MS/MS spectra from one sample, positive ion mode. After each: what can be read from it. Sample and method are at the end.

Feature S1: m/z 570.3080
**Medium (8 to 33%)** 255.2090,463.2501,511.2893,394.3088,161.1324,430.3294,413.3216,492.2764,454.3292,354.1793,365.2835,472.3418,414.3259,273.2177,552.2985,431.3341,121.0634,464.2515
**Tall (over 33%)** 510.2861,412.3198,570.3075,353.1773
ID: Ion C29H48NO8S+, likely [M+H]+ of C29H47NO8S; structure open. Likely class: Steroids and steroid derivatives. Estimated probability 0.90. It comes off at 339 s.
Annotated peaks: 121.0634 = C8H9O+; 161.1324 = C12H17+; 255.2090 = C19H27+; 353.1773 = C19H29O4S+; 394.3088 = C27H40NO+; 412.3198 = C27H42NO2+; 430.3294 = C27H44NO3+; 454.3292 = C26H46O6+•; 463.2501 = C26H39O5S+; 472.3418 = C29H46NO4+ (loss of H2O4S); 492.2764 = C27H42NO5S+ (loss of C2H6O3); 510.2861 = C27H44NO6S+ (loss of C2H4O2); 552.2985 = C29H46NO7S+ (loss of H2O); 570.3075 = C29H48NO8S+ (precursor)

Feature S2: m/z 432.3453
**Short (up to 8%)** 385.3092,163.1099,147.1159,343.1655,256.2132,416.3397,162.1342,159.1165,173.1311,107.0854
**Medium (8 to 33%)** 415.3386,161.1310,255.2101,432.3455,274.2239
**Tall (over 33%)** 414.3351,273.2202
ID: Ion C27H46NO3+, likely [M+H]+ of C27H45NO3; structure open. Likely class: Steroids and steroid derivatives. Estimated probability 0.98. It comes off at 342 s.
Annotated peaks: 107.0854 = C8H11+; 147.1159 = C11H15+; 159.1165 = C12H15+; 161.1310 = C12H17+; 173.1311 = C13H17+; 255.2101 = C19H27+; 273.2202 = C19H29O+; 385.3092 = C26H41O2+ (loss of CH5NO); 414.3351 = C27H44NO2+ (loss of H2O); 432.3455 = C27H46NO3+ (precursor)
Possible structures for C27H45NO3 [M+H]+ (probability): CC1CNC2(OC3CC4C5CCC6CC(O)CCC6(C)C5CCC4(C)C3C2C)C(O)C1 (9%); CC1CNC2C(C)C3C(CC4C5CCC6CC(O)CCC6(C)C5CCC43C)OC2(O)C1 (4%); CC1CNC2(CC1O)OC1CC3C4CCC5CC(O)CCC5(C)C4CCC3(C)C1C2C (4%); none of these (83%)

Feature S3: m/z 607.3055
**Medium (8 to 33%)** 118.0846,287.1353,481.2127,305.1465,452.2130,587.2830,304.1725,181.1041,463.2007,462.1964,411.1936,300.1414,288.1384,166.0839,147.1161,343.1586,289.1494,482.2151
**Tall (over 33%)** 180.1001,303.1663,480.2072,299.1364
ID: Ion C33H43N4O7+, likely [M+H]+ of C33H42N4O7; structure open. Likely class: Tetrapyrroles and derivatives. Estimated probability 0.94. It comes off at 372 s.
Annotated peaks: 147.1161 = C11H15+; 289.1494 = C11H21N4O5+; 299.1364 = C17H19N2O3+; 303.1663 = C12H23N4O5+; 343.1586 = C14H23N4O6+; 411.1936 = C28H27O3+; 463.2007 = C30H27N2O3+

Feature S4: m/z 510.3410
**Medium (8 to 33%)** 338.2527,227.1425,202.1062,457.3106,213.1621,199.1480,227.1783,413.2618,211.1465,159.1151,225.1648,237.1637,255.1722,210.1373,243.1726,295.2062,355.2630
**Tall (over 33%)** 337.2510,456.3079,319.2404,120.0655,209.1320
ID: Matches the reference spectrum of Thr-CA. Formula C28H47NO7, ion [M+H]+, structure CC(O)C(NC(=O)CCC(C)C1CCC2C3C(O)CC4CC(O)CCC4(C)C3CC(O)C12C)C(=O)O. It comes off at 380 s.
Annotated peaks: 120.0655 = C4H10NO3+ from *NC(C(=O)O)C(C)O; 199.1480 = C15H19+; 202.1062 = C9H16NO4+ from *C(C)CCC(=O)NC(C(=O)O)C(C)O; 209.1320 = C16H17+; 211.1465 = C16H19+; 213.1621 = C16H21+; 227.1425 = C16H19O+; 227.1783 = C17H23+; 237.1637 = C18H21+; 243.1726 = C17H23O+; 255.1722 = C18H23O+; 456.3079 = C28H42NO4+ (loss of 3 H2O)

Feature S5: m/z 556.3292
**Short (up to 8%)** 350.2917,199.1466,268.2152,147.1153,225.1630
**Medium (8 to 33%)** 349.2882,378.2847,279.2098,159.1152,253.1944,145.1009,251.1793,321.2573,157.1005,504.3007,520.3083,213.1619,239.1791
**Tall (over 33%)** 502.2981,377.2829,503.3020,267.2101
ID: Ion formula C29H50NO7S+; adduct and structure open. Likely class: Steroids and steroid derivatives. Estimated probability 0.99. It comes off at 404 s.
Annotated peaks: 145.1009 = C11H13+; 147.1153 = C11H15+; 157.1005 = C12H13+; 159.1152 = C12H15+; 199.1466 = C15H19+; 213.1619 = C16H21+; 225.1630 = C17H21+; 239.1791 = C18H23+; 251.1793 = C19H23+; 253.1944 = C19H25+; 267.2101 = C20H27+; 279.2098 = C21H27+; 349.2882 = C26H37+; 377.2829 = C27H37O+; 502.2981 = C29H44NO4S+ (loss of 3 H2O); 520.3083 = C29H46NO5S+ (loss of 2 H2O)

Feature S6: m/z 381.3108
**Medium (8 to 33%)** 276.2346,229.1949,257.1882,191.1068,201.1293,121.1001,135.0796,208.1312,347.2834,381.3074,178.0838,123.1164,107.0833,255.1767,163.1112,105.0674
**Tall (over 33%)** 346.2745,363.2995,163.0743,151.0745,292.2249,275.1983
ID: Tentative composition C22H41N2O3+. Estimated probability 0.80. It comes off at 417 s.
Annotated peaks: 121.1001 = C9H13+; 123.1164 = C9H15+; 135.0796 = C9H11O+; 151.0745 = C9H11O2+; 163.0743 = C10H11O2+; 163.1112 = C11H15O+; 191.1068 = C12H15O2+; 208.1312 = C12H18NO2+; 292.2249 = C18H30NO2+ (loss of C4H11NO); 346.2745 = C22H36NO2+ (loss of H2O + NH3); 363.2995 = C22H39N2O2+ (loss of H2O); 381.3074 = C22H41N2O3+ (precursor)

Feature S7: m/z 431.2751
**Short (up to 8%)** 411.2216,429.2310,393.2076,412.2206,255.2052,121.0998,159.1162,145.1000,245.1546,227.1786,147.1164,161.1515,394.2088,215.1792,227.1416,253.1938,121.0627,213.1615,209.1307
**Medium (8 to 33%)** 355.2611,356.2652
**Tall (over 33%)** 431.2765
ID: [M+Na]+ of C24H40O5: cholic acid, CC(CCC(=O)O)C1CCC2C3C(O)CC4CC(O)CCC4(C)C3CC(O)C12C, or an isomer much like it. Likely class: Steroids and steroid derivatives. Estimated probability 0.94. It comes off at 429 s.
Annotated peaks: 121.0627 = C6H10NaO+; 121.0998 = C9H13+; 145.1000 = C11H13+; 147.1164 = C11H15+; 159.1162 = C12H15+; 215.1792 = C16H23+; 227.1416 = C16H19O+; 227.1786 = C17H23+; 245.1546 = C16H21O2+; 356.2652 = C22H37NaO2+•; 431.2765 = C24H40NaO5+ (precursor)
Possible structures for C24H40O5 [M+Na]+ (probability): cholic acid, CC(CCC(=O)O)C1CCC2C3C(O)CC4CC(O)CCC4(C)C3CC(O)C12C (48%); avicholic acid, CC(CCC(=O)O)C1C(O)CC2C3C(O)CC4CC(O)CCC4(C)C3CCC21C (8%); 1,3,12-Trihydroxycholan-24-oic acid, CC(CCC(=O)O)C1CCC2C3CCC4CC(O)CC(O)C4(C)C3CC(O)C12C (6%); CC(CCC(=O)O)C1C(O)CC2C3C(O)CC4CCCCC4(C)C3CC(O)C21C (5%); 3alpha,12alpha,15alpha-Trihydroxy-5beta-cholan-24-oic Acid, CC(CCC(=O)O)C1CC(O)C2C3CCC4CC(O)CCC4(C)C3CC(O)C12C (5%); none of these (28%)

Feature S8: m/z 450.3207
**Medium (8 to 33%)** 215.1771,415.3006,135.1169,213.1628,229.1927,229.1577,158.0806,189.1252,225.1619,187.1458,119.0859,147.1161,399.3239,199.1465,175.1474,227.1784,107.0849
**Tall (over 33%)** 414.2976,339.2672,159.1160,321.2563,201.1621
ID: Level 3: C26H43NO5 | [M+H]+ | glycodeoxycholic acid or isomer | CC(CCC(=O)NCC(=O)O)C1CCC2C3CCC4CC(O)CCC4(C)C3CC(O)C12C. Class: Lipids and lipid-like molecules > Steroids and steroid derivatives. It comes off at 444 s.
Annotated peaks: 107.0849 = C8H11+; 119.0859 = C9H11+; 135.1169 = C10H15+; 147.1161 = C11H15+; 158.0806 = C7H12NO3+; 159.1160 = C12H15+; 175.1474 = C13H19+; 199.1465 = C15H19+; 201.1621 = C15H21+; 213.1628 = C16H21+; 215.1771 = C16H23+; 225.1619 = C17H21+; 227.1784 = C17H23+; 229.1577 = C16H21O+; 229.1927 = C17H25+; 321.2563 = C24H33+; 339.2672 = C24H35O+; 414.2976 = C26H40NO3+ (loss of 2 H2O)

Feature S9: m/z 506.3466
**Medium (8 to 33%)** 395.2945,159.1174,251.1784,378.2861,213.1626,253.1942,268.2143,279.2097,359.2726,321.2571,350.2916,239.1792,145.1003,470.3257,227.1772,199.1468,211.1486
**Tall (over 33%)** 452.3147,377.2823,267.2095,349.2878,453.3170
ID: Ion C29H48NO6+, likely [M+H]+ of C29H47NO6; structure open. Likely class: Steroids and steroid derivatives. Estimated probability 0.85. It comes off at 445 s.
Annotated peaks: 145.1003 = C11H13+; 159.1174 = C12H15+; 199.1468 = C15H19+; 211.1486 = C16H19+; 213.1626 = C16H21+; 227.1772 = C17H23+; 239.1792 = C18H23+; 251.1784 = C19H23+; 253.1942 = C19H25+; 267.2095 = C20H27+; 349.2878 = C26H37+; 359.2726 = C27H35+; 377.2823 = C27H37O+; 395.2945 = C27H39O2+; 452.3147 = C29H42NO3+ (loss of 3 H2O); 470.3257 = C29H44NO4+ (loss of 2 H2O)

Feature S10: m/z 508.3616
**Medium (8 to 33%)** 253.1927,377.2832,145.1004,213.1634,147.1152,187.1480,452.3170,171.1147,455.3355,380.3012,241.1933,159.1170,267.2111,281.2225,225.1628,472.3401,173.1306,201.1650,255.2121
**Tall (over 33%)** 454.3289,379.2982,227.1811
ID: Ion C29H50NO6+, likely [M+H]+ of C29H49NO6; structure open. Likely class: Steroids and steroid derivatives. Estimated probability 0.93. It comes off at 452 s.
Annotated peaks: 145.1004 = C11H13+; 147.1152 = C11H15+; 159.1170 = C12H15+; 173.1306 = C13H17+; 187.1480 = C14H19+; 213.1634 = C16H21+; 225.1628 = C17H21+; 241.1933 = C18H25+; 253.1927 = C19H25+; 267.2111 = C20H27+; 377.2832 = C27H37O+; 379.2982 = C27H39O+; 454.3289 = C29H44NO3+ (loss of 3 H2O); 455.3355 = C26H47O6+ (loss of C3H3N); 472.3401 = C29H46NO4+ (loss of 2 H2O)
Possible structures for C29H49NO6 [M+H]+ (probability): CC(CCCC(C)C1CCC2C3C(O)CC4CC(O)CCC4(C)C3CC(O)C12C)C(=O)NCC(=O)O (in silico) (12%); none of these (88%)

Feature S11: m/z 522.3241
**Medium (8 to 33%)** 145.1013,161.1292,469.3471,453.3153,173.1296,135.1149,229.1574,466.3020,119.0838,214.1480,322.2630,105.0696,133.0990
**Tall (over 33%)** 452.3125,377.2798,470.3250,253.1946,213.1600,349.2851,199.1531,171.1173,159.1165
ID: Ion formula C29H48NO5S+; adduct and structure open. Another ion of the same compound would help confirm this. Estimated probability 0.94. It comes off at 456 s.
Annotated peaks: 105.0696 = C8H9+; 145.1013 = C11H13+; 159.1165 = C12H15+; 171.1173 = C13H15+; 229.1574 = C16H21O+; 253.1946 = C19H25+; 322.2630 = C24H34+•; 377.2798 = C27H37O+; 452.3125 = C29H42NO3+ (loss of H6O2S)

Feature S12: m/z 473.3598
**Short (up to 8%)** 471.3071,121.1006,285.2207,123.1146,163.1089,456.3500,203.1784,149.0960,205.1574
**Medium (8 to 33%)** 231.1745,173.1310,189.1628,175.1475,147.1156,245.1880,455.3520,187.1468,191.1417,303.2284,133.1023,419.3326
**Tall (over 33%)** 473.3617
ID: Ion formula C30H49O4+; adduct and structure open. Estimated probability 0.96. It comes off at 489 s.
Annotated peaks: 121.1006 = C9H13+; 147.1156 = C11H15+; 149.0960 = C10H13O+; 173.1310 = C13H17+; 175.1475 = C13H19+; 187.1468 = C14H19+; 189.1628 = C14H21+; 191.1417 = C13H19O+; 203.1784 = C15H23+; 205.1574 = C14H21O+; 231.1745 = C16H23O+; 245.1880 = C17H25O+; 285.2207 = C20H29O+; 455.3520 = C30H47O3+ (loss of H2O); 473.3617 = C30H49O4+ (precursor)
Possible structures for C30H48O4 [M+H]+ (probability): CC1(C)CC(O)C2(C)CCC3(C)C(=CC(=O)C4C5(C)CCC(O)C(C)(CO)C5CCC43C)C2C1 (45%); CC1(C)CCC2(CO)CCC3(C)C(=CC(=O)C4C5(C)CCC(O)C(C)(CO)C5CCC43C)C2C1 (15%); none of these (40%)

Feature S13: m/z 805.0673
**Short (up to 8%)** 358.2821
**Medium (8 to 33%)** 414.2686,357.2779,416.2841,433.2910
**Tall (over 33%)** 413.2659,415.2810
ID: Unknown. It comes off at 502 s.

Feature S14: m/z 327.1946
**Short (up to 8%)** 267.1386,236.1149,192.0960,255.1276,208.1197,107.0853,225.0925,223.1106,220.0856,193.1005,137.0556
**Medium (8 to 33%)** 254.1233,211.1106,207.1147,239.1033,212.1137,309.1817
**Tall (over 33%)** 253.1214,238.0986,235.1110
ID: Ion formula C21H27O3+; adduct and structure open. Estimated probability 0.98. It comes off at 508 s.
Annotated peaks: 107.0853 = C8H11+; 193.1005 = C15H13+; 207.1147 = C16H15+; 211.1106 = C15H15O+; 223.1106 = C16H15O+; 238.0986 = C16H14O2+•; 253.1214 = C17H17O2+ (loss of C4H10O); 267.1386 = C18H19O2+ (loss of C3H8O); 309.1817 = C21H25O2+ (loss of H2O)
Possible structures for C21H26O3 [M+H]+ (probability): 3-(1-hydroxypentyl)-6,6,9-trimethylbenzo[c]chromen-1-ol, CCCCC(O)c1cc(O)c2c(c1)OC(C)(C)c1ccc(C)cc1-2 (8%); 11-Hydroxycannabinol, CCCCCc1cc(O)c2c(c1)OC(C)(C)c1ccc(CO)cc1-2 (3%); none of these (89%)

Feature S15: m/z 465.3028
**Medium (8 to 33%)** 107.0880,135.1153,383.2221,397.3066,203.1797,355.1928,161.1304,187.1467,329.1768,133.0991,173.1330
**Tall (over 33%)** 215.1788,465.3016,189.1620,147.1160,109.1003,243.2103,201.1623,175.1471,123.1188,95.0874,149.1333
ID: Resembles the [M+H-2H2O]+ spectrum of 5beta-Cholestane-3alpha,7alpha,26-triol (CC(CO)CCCC(C)C1CCC2C3C(O)CC4CC(O)CCC4(C)C3CCC12C, m/z 385.3465); the precursor differs by +O3S. Ion formula C27H45O4S+. The scaffold is a hypothesis. It comes off at 519 s.
Annotated peaks: 109.1003 = C8H13+; 135.1153 = C10H15+; 147.1160 = C11H15+; 173.1330 = C13H17+; 175.1471 = C13H19+; 187.1467 = C14H19+; 189.1620 = C14H21+; 201.1623 = C15H21+; 203.1797 = C15H23+; 215.1788 = C16H23+; 243.2103 = C18H27+; 329.1768 = C17H29O4S+; 355.1928 = C19H31O4S+; 383.2221 = C21H35O4S+ (loss of C6H10); 465.3016 = C27H45O4S+ (precursor)

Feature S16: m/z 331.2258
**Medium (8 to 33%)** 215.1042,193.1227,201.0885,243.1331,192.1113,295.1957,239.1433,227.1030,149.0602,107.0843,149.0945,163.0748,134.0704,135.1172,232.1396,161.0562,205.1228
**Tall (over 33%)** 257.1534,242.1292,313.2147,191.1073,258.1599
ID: Ion formula C21H31O3+; adduct and structure open. Estimated probability 1.00. It comes off at 549 s.
Annotated peaks: 107.0843 = C8H11+; 135.1172 = C10H15+; 149.0602 = C9H9O2+; 149.0945 = C10H13O+; 163.0748 = C10H11O2+; 191.1073 = C12H15O2+; 193.1227 = C12H17O2+; 205.1228 = C13H17O2+; 242.1292 = C16H18O2+•; 257.1534 = C17H21O2+ (loss of C4H10O); 258.1599 = C17H22O2+•; 313.2147 = C21H29O2+ (loss of H2O)

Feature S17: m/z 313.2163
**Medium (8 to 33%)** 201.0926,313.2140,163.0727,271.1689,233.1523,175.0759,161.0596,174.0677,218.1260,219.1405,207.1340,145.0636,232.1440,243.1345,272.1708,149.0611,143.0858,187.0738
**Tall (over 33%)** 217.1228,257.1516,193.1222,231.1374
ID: Ion formula C21H29O2+; adduct and structure open. Estimated probability 0.95. It comes off at 557 s.
Annotated peaks: 143.0858 = C11H11+; 145.0636 = C10H9O+; 161.0596 = C10H9O2+; 174.0677 = C11H10O2+•; 175.0759 = C11H11O2+; 187.0738 = C12H11O2+; 193.1222 = C12H17O2+; 217.1228 = C14H17O2+ (loss of C7H12); 231.1374 = C15H19O2+ (loss of C6H10); 232.1440 = C15H20O2+•; 233.1523 = C15H21O2+ (loss of C6H8); 257.1516 = C17H21O2+ (loss of C4H8); 271.1689 = C18H23O2+ (loss of C3H6); 313.2140 = C21H29O2+ (precursor)
Possible structures for C21H30O3 [M+H-H2O]+ (probability): 11-Hydroxy-THC, CCCCCc1cc(O)c2c(c1)OC(C)(C)C1CCC(CO)=CC21 (30%); 7-Hydroxycannabidiol, C=C(C)C1CCC(CO)=CC1c1c(O)cc(CCCCC)cc1O (14%); Cannabielsoin, C=C(C)C1CCC(C)(O)C2Oc3cc(CCCCC)cc(O)c3C12 (12%); 6beta-hydroxycannabidiol, C=C(C)C1CC(O)C(C)=CC1c1c(O)cc(CCCCC)cc1O (9%); CCCCCc1cc(O)c2c(c1)OC(C)(CC(O)C=C(C)C)C=C2 (6%); none of these (29%)

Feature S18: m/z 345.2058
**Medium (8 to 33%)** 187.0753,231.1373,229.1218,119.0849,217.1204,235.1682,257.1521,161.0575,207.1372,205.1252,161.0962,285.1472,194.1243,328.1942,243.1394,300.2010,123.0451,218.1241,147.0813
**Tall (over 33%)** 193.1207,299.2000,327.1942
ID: [M+H]+ of C21H28O4. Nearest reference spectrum 11-Nor-9-carboxy-.DELTA.9-THC, CCCCCc1cc(O)c2c(c1)OC(C)(C)C1CCC(C(=O)O)=CC21; the fit is partial, so an isomer is as likely. Compound class: Benzopyrans. It comes off at 567 s.
Annotated peaks: 119.0849 = C9H11+; 161.0962 = C11H13O+; 187.0753 = C12H11O2+; 193.1207 = C12H17O2+; 217.1204 = C14H17O2+; 229.1218 = C15H17O2+; 231.1373 = C15H19O2+; 257.1521 = C17H21O2+ (loss of C4H8O2); 299.2000 = C20H27O2+ (loss of CH2O2); 327.1942 = C21H27O3+ (loss of H2O)

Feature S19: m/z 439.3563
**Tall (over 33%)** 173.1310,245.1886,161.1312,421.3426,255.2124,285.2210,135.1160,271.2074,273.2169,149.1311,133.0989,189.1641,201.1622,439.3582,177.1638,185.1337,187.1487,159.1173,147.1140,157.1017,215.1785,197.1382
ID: Ion formula C30H47O2+; adduct and structure open. Estimated probability 0.99. It comes off at 584 s.
Annotated peaks: 135.1160 = C10H15+; 149.1311 = C11H17+; 157.1017 = C12H13+; 159.1173 = C12H15+; 161.1312 = C12H17+; 173.1310 = C13H17+; 177.1638 = C13H21+; 187.1487 = C14H19+; 189.1641 = C14H21+; 201.1622 = C15H21+; 215.1785 = C16H23+; 245.1886 = C17H25O+; 285.2210 = C20H29O+; 421.3426 = C30H45O+ (loss of H2O); 439.3582 = C30H47O2+ (precursor)

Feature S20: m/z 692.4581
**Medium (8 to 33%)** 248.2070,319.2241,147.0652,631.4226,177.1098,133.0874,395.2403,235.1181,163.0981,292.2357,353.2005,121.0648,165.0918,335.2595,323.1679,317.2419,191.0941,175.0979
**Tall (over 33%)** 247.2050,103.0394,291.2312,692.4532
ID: Ion formula C35H66NO12+; adduct and structure open. Estimated probability 0.99. It comes off at 604 s.
Annotated peaks: 103.0394 = C4H7O3+; 121.0648 = C8H9O+; 147.0652 = C6H11O4+; 163.0981 = C10H13NO+•; 175.0979 = C11H13NO+•; 191.0941 = C11H13NO2+•; 235.1181 = C10H19O6+; 247.2050 = C17H27O+; 291.2312 = C19H31O2+; 319.2241 = C20H31O3+; 323.1679 = C14H27O8+; 335.2595 = C24H33N+•; 631.4226 = C33H61NO10+•; 692.4532 = C35H66NO12+ (precursor)

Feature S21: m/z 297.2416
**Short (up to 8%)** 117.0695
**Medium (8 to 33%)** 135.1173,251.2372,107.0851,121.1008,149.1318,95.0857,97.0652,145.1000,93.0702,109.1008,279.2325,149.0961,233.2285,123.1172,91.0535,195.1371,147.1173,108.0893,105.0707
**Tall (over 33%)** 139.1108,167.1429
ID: Ion formula C18H33O3+; adduct and structure open. Estimated probability 0.99. It comes off at 604 s.
Annotated peaks: 91.0535 = C7H7+; 93.0702 = C7H9+; 95.0857 = C7H11+; 97.0652 = C6H9O+; 105.0707 = C8H9+; 107.0851 = C8H11+; 109.1008 = C8H13+; 117.0695 = C9H9+; 121.1008 = C9H13+; 123.1172 = C9H15+; 135.1173 = C10H15+; 139.1108 = C9H15O+; 145.1000 = C11H13+; 147.1173 = C11H15+; 149.0961 = C10H13O+; 149.1318 = C11H17+; 167.1429 = C11H19O+; 195.1371 = C12H19O2+; 251.2372 = C17H31O+ (loss of CH2O2); 279.2325 = C18H31O2+ (loss of H2O)

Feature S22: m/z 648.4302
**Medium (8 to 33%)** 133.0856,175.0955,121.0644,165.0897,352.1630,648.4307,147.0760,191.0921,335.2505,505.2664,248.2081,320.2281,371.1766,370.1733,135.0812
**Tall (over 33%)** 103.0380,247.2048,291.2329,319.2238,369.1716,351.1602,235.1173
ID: Ion C33H62NO11+, likely [M+NH4]+ of C33H58O11; structure open. Estimated probability 0.95. It comes off at 607 s.
Annotated peaks: 103.0380 = C4H7O3+; 121.0644 = C8H9O+; 133.0856 = C6H13O3+; 135.0812 = C9H11O+; 165.0897 = C10H13O2+; 175.0955 = C8H15O4+; 191.0921 = C8H15O5+; 235.1173 = C10H19O6+; 247.2048 = C17H27O+; 291.2329 = C19H31O2+; 319.2238 = C20H31O3+; 369.1716 = C15H29O10+; 648.4307 = C33H62NO11+ (precursor)
Possible structures for C33H58O11 [M+NH4]+ (probability): CCCCCCCCCc1ccc(OCCOCCOCCOCCOCCOCCOCCOCCOCC(=O)O)cc1 (in silico) (19%); CCC(C)CCC(CC)c1ccc(OCCOCCOCCOCCOCCOCCOCCOCCOCC(=O)O)cc1 (5%); none of these (76%)

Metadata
Listed for the study as a whole: Homo sapiens, Rattus norvegicus
MS platform: maXis
Preparation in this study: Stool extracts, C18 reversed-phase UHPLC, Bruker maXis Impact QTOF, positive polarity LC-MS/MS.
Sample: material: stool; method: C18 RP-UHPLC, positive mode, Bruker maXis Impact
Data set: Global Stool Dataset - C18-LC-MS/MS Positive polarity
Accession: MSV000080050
